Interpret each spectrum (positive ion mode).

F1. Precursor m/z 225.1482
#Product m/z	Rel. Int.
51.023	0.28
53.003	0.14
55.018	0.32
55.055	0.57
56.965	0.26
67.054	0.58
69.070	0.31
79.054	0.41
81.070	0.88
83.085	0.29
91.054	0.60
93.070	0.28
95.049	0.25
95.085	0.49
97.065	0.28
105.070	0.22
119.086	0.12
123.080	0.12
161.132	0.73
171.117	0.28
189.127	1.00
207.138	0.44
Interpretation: The ion is C13H21O3+. Confidence 1.00. Elutes at 9.2 min.
Assigned peaks: 51.023 = C4H3+ | 53.003 = C3HO+ | 55.018 = C3H3O+ | 55.055 = C4H7+ | 67.054 = C5H7+ | 69.070 = C5H9+ | 79.054 = C6H7+ | 81.070 = C6H9+ | 83.085 = C6H11+ | 91.054 = C7H7+ | 93.070 = C7H9+ | 95.049 = C6H7O+ | 95.085 = C7H11+ | 97.065 = C6H9O+ | 105.070 = C8H9+ | 119.086 = C9H11+ | 123.080 = C8H11O+ | 161.132 = C12H17+ (CH2O2 + H2O lost) | 171.117 = C13H15+ (3 H2O lost) | 189.127 = C13H17O+ (2 H2O lost) | 207.138 = C13H19O2+ (H2O lost)
Structure candidates for C13H20O3 [M+H]+, most likely first: 3-non-8-enyloxolane-2,5-dione, C=CCCCCCCCC1CC(=O)OC1=O: 10% | 1-oxacyclotetradec-10-ene-2,14-dione, O=C1CCC=CCCCCCCCC(=O)O1: 8% | not listed: 82%

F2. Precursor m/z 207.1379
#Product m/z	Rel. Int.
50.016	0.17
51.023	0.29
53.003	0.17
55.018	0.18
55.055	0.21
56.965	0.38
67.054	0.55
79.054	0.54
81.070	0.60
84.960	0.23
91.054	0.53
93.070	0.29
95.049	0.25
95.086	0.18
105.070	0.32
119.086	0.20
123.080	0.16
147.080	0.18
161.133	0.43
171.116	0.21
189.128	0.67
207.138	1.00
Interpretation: The ion is C13H19O2+. Confidence 0.99. May be an in-source fragment of F1. Elutes at 9.2 min.
Assigned peaks: 50.016 = C4H2+• | 51.023 = C4H3+ | 53.003 = C3HO+ | 55.018 = C3H3O+ | 55.055 = C4H7+ | 67.054 = C5H7+ | 79.054 = C6H7+ | 81.070 = C6H9+ | 91.054 = C7H7+ | 93.070 = C7H9+ | 95.049 = C6H7O+ | 95.086 = C7H11+ | 105.070 = C8H9+ | 119.086 = C9H11+ (C4H8O2 lost) | 123.080 = C8H11O+ (C5H8O lost) | 147.080 = C10H11O+ (C3H8O lost) | 161.133 = C12H17+ (CH2O2 lost) | 171.116 = C13H15+ (2 H2O lost) | 189.128 = C13H17O+ (H2O lost) | 207.138 = precursor

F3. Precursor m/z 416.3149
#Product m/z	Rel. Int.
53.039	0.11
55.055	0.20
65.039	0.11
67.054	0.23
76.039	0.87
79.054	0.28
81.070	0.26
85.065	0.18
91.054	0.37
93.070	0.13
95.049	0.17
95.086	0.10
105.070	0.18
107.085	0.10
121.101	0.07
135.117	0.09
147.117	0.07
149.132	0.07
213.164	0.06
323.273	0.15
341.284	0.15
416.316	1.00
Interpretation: The ion is C26H42NO3+. Likely class: Steroids and steroid derivatives. Confidence 1.00. Elutes at 9.3 min.
Assigned peaks: 53.039 = C4H5+ | 55.055 = C4H7+ | 65.039 = C5H5+ | 67.054 = C5H7+ | 76.039 = C2H6NO2+ | 79.054 = C6H7+ | 81.070 = C6H9+ | 85.065 = C5H9O+ | 91.054 = C7H7+ | 93.070 = C7H9+ | 95.049 = C6H7O+ | 95.086 = C7H11+ | 105.070 = C8H9+ | 107.085 = C8H11+ | 121.101 = C9H13+ | 135.117 = C10H15+ | 147.117 = C11H15+ | 149.132 = C11H17+ | 213.164 = C16H21+ | 323.273 = C24H35+ (C2H7NO3 lost) | 341.284 = C24H37O+ (C2H5NO2 lost) | 416.316 = precursor

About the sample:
Sample origin: Homo sapiens
Instrument: Q Exactive
Material: plasma
Clinical group: first episode psychosis
Data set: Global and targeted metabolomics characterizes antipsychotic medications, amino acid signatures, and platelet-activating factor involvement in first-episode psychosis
